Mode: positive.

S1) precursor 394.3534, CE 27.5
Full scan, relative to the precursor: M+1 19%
strong (>30%): 195.1232 [C8H19O5+] 133.0863 89.0604
medium (5-30%): 394.3480 377.2636 295.9765 281.2238 280.3435 220.1498 177.1124 160.9520 151.0967 [C6H15O4+] 149.1174 [C7H17O3+] 107.0709 [C4H11O3+] 97.0075 85.1019 [C6H13+] 85.0654 [C5H9O+] 71.0865 [C5H11+] 57.0707 [C4H9+] 50.9479
weak (<5%): 222.7491 99.9464
Result: Ion C21H48NO5+, likely [M+NH4]+ of C21H44O5; structure open. It comes off at 11.1 min.
Chance of each structure for C21H44O5 [M+NH4]+: 2-[2-[2-(2-tridecoxyethoxy)ethoxy]ethoxy]ethanol, CCCCCCCCCCCCCOCCOCCOCCOCCO: 13%; 2-[2-[2-(2-tridecan-7-yloxyethoxy)ethoxy]ethoxy]ethanol, CCCCCCC(CCCCCC)OCCOCCOCCOCCO: 6%; CCCCCCCCCCCC(C)OCCOCCOCCOCCO (in silico): 4%; other: 77%

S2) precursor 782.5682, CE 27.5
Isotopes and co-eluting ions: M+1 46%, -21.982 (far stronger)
strong (>30%): 599.5024 [C37H68NaO4+] 146.9821 [C2H5NaO4P+] 86.0971 [C5H12N+]
medium (5-30%): 723.4950 [C39H73NaO8P+ (loss of C3H9N)] 577.5204 [C37H69O4+] 184.0737
weak (<5%): 782.5693 [C42H82NNaO8P+ (precursor)] 599.5537 599.4527 467.2548 441.2390 265.2528 239.2372 207.0399 [C5H13NaO5P+] 188.0087 164.9927 123.1172 121.1014 109.1017 97.1017 97.0060 95.0862 85.1019 83.0862 81.0705 71.0863 71.0737 69.0707 57.0708
Result: Composition C42H82NNaO8P+; not identified further. It comes off at 11.2 min.

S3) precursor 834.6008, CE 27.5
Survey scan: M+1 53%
strong (>30%): 184.0738 [C5H15NO4P+]
medium (5-30%): 86.0972 [C5H12N+]
weak (<5%): 747.4946 718.4767 593.5321 146.9821 125.0003 97.0078 60.0816
Result: [M+H]+ of PC 40:6, C48H84NO8P. It comes off at 10.9 min.

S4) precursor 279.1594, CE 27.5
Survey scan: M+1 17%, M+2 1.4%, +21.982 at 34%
strong (>30%): 149.0238 [C8H5O3+]
medium (5-30%): 209.0814 [C11H13O4+ (loss of C5H10)] 191.0708 [C11H11O3+ (loss of C5H12O)] 167.0343 [C8H7O4+] 57.0708 [C4H9+]
Result: Ion C16H23O4+, likely [M+H]+ of C16H22O4; structure open. It comes off at 11.0 min.
Chance of each structure for C16H22O4 [M+H]+: 2-O-pentan-2-yl 1-O-propyl benzene-1,2-dicarboxylate, CCCOC(=O)c1ccccc1C(=O)OC(C)CCC: 6%; Dibutyl phthalate, CCCCOC(=O)c1ccccc1C(=O)OCCCC: 4%; Diisobutyl phthalate, CC(C)COC(=O)c1ccccc1C(=O)OCC(C)C: 3%; other: 87%

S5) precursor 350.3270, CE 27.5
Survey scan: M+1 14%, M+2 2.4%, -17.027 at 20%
strong (>30%): 151.0968 [C6H15O4+] 89.0604
medium (5-30%): 272.3112 257.9147 228.9323 164.9209 149.1176 [C7H17O3+] 133.0863 128.9543 107.0708 [C4H11O3+] 100.8856 97.0091 97.0055 85.1019 [C6H13+] 74.0972 71.0863 [C5H11+] 57.0708 [C4H9+]
weak (<5%): 236.9268 173.1554 140.9503
Result: Ion C19H44NO4+, likely [M+NH4]+ of C19H40O4; structure open. It comes off at 11.2 min.
Chance of each structure for C19H40O4 [M+NH4]+: 2-[2-(2-tridecoxyethoxy)ethoxy]ethanol, CCCCCCCCCCCCCOCCOCCOCCO: 49%; 2-[2-(2-tridecan-2-yloxyethoxy)ethoxy]ethanol, CCCCCCCCCCCC(C)OCCOCCOCCO: 5%; other: 46%

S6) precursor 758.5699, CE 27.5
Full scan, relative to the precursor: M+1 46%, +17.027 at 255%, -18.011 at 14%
strong (>30%): 184.0738 [C5H15NO4P+]
weak (<5%): 125.0001 86.0971 60.0816
Result: [M+H]+ of PC 34:2, C42H80NO8P. It comes off at 11.0 min.

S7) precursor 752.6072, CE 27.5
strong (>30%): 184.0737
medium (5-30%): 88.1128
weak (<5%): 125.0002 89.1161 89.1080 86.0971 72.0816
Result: Not annotated. It comes off at 10.9 min.

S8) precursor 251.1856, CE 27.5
strong (>30%): 98.9848 59.0501 [C3H7O+]
medium (5-30%): 233.0366 159.0421 153.0703 149.0238 117.0915 [C6H13O2+] 101.0967 [C6H13O+] 97.0079 95.0498 [C6H7O+] 89.0604 [C4H9O2+] 83.0862 [C6H11+] 57.0344 [C3H5O+]
weak (<5%): 233.1908 223.1694 223.1463 205.1590 195.1149 191.1437 191.1053 177.1282 175.1331 175.0163 174.9925 149.1177 145.1224 137.0964 123.0809 119.1073 116.9952 99.0812 95.0862 77.0604 75.0448 57.0707 [C4H9+] 53.0395
Result: Ion C12H27O5+, likely [M+H]+ of C12H26O5; structure open. It comes off at 11.0 min.
Chance of each structure for C12H26O5 [M+H]+: Tetrapropylene glycol, CC(O)COC(C)COC(C)COC(C)CO: 31%; 1-[2-[2-(2-hydroxypropoxy)propoxy]propoxy]propan-2-ol, CC(O)COCC(C)OCC(C)OCC(C)O: 6%; 3-[3-[3-(3-hydroxypropoxy)propoxy]propoxy]propan-1-ol, OCCCOCCCOCCCOCCCO: 5%; CC(O)COC(C)COCC(C)OCC(C)O: 3%; other: 55%

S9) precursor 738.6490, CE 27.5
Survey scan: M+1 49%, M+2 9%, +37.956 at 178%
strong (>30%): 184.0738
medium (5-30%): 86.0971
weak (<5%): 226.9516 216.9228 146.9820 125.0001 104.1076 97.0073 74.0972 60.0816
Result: No annotation. It comes off at 11.2 min.

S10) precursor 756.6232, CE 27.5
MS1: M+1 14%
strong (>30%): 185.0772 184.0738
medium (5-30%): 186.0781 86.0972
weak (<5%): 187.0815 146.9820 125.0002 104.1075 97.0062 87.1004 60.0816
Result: Unknown. It comes off at 11.0 min.

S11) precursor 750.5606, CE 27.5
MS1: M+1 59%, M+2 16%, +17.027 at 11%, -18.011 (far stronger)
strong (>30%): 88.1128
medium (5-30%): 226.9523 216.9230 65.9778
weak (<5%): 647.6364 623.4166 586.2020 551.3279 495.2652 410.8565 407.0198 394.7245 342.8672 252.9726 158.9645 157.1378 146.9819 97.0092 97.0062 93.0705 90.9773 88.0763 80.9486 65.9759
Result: No confident match or formula. It comes off at 11.1 min.

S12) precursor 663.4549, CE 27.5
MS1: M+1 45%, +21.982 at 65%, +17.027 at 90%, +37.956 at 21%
strong (>30%): 551.3300 [C34H48O4P+] 495.2672 [C30H40O4P+]
medium (5-30%): 611.3877 607.3923 [C38H56O4P+ (loss of C4H8)] 555.3247 439.2044 [C26H32O4P+] 55.0295
weak (<5%): 499.2619 383.1414 [C22H24O4P+] 57.0708
Result: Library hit: Tris(2,4-di-tert-butylphenyl)phosphate; C42H63O4P; [M+H]+; CC(C)(C)c1ccc(OP(=O)(Oc2ccc(C(C)(C)C)cc2C(C)(C)C)Oc2ccc(C(C)(C)C)cc2C(C)(C)C)c(C(C)(C)C)c1. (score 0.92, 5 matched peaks). It comes off at 11.1 min.

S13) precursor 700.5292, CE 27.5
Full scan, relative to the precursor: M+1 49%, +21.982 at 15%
strong (>30%): 337.2744 [C21H37O3+] 311.2586 [C19H35O3+]
medium (5-30%): 390.2771 [C20H41NO4P+] 364.2617 [C18H39NO4P+] 339.2897 [C21H39O3+] 300.8955 292.3005 [C20H38N+] 279.2687 [C19H35O+] 266.2851 [C18H36N+] 237.2219 [C16H29O+] 219.2111 [C16H27+] 161.1329 [C12H17+] 149.1329 [C11H17+] 137.1326 [C10H17+] 135.1172 [C10H15+] 123.1172 [C9H15+] 121.1017 [C9H13+] 109.1016 [C8H13+] 107.0861 [C8H11+] 97.1018 [C7H13+] 97.0653 [C6H9O+] 97.0080 95.0862 [C7H11+] 93.0706 [C7H9+] 83.0863 [C6H11+] 81.0706 [C6H9+] 69.0707 [C5H9+] 67.0550 [C5H7+] 57.0707 [C4H9+] 55.0551 [C4H7+]
weak (<5%): 575.6100 355.0717 111.1172 [C8H15+] 90.9773 89.0602 71.0864 [C5H11+]
Result: [M+H]+ of PE O-34:3, C39H74NO7P. It comes off at 11.1 min.

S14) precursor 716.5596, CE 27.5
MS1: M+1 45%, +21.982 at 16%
strong (>30%): 184.0738 [C5H15NO4P+]
medium (5-30%): 86.0972 [C5H12N+]
weak (<5%): 575.5042 146.9821 125.0001 97.0086
Result: Ion C40H79NO7P+, likely [M+H]+ of C40H78NO7P; structure open. Class: Glycerophospholipids. It comes off at 11.0 min.

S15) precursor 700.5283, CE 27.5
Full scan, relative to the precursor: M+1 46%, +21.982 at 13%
strong (>30%): 311.2587 [C19H35O3+]
medium (5-30%): 390.2780 [C20H41NO4P+] 339.2903 [C21H39O3+] 337.2743 [C21H37O3+] 292.2999 [C20H38N+] 149.1327 [C11H17+] 135.1173 [C10H15+] 121.1016 [C9H13+] 109.1018 [C8H13+] 97.1018 [C7H13+] 97.0068 95.0863 [C7H11+] 83.0863 [C6H11+] 81.0707 [C6H9+] 69.0707 [C5H9+] 67.0551 [C5H7+]
weak (<5%): 364.2620 300.8966 299.0620 280.2637 237.2220 226.9520 219.2112 137.1329 123.1172 [C9H15+] 111.1174 107.0861 97.0655 [C6H9O+] 97.0097 93.0705 90.9772 79.0549 71.0863 57.0707 57.0344 55.0551
Result: [M+H]+ of PE O-34:3, C39H74NO7P. It comes off at 10.9 min.

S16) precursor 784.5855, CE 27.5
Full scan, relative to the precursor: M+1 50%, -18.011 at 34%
strong (>30%): 184.0739 [C5H15NO4P+]
medium (5-30%): 122.0816 [C4H12NO3+]
weak (<5%): 97.0062 86.0972 [C5H12N+]
Result: Ion C44H83NO8P+, likely [M+H]+ of C44H82NO8P; structure open. It comes off at 11.0 min.

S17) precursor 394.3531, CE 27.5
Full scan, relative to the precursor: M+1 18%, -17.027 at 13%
strong (>30%): 195.1233 [C8H19O5+] 133.0864 89.0604
medium (5-30%): 394.3488 177.1128 151.0972 [C6H15O4+] 149.1178 [C7H17O3+] 107.0709 [C4H11O3+] 97.0088 97.0055 85.1018 [C6H13+] 85.0655 [C5H9O+] 71.0864 [C5H11+] 57.0707 [C4H9+]
weak (<5%): 351.9821 336.9917 320.2345 213.0715 150.0269
Result: Ion C21H48NO5+, likely [M+NH4]+ of C21H44O5; structure open. It comes off at 11.0 min.
Chance of each structure for C21H44O5 [M+NH4]+: 2-[2-[2-(2-tridecoxyethoxy)ethoxy]ethoxy]ethanol, CCCCCCCCCCCCCOCCOCCOCCOCCO: 13%; 2-[2-[2-(2-tridecan-7-yloxyethoxy)ethoxy]ethoxy]ethanol, CCCCCCC(CCCCCC)OCCOCCOCCOCCO: 6%; CCCCCCCCCCCC(C)OCCOCCOCCOCCO (in silico): 4%; other: 77%

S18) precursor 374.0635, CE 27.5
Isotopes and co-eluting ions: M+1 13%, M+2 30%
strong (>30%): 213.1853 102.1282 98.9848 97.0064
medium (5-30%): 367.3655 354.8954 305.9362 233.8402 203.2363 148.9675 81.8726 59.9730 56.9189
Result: Not annotated. It comes off at 11.1 min.

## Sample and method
Organism: Homo sapiens
Mass spectrometer: Thermo Q Exactive Orbitrap
Study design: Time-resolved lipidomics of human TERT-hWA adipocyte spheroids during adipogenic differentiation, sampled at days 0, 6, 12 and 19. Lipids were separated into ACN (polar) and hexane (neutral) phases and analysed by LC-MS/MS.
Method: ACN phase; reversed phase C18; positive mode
Material: Adipocyte spheroids
Extract: ACN phase
Strain: TERT-hWA
Treatment: adipogenic differentiation cocktail
Time: day 19
Project: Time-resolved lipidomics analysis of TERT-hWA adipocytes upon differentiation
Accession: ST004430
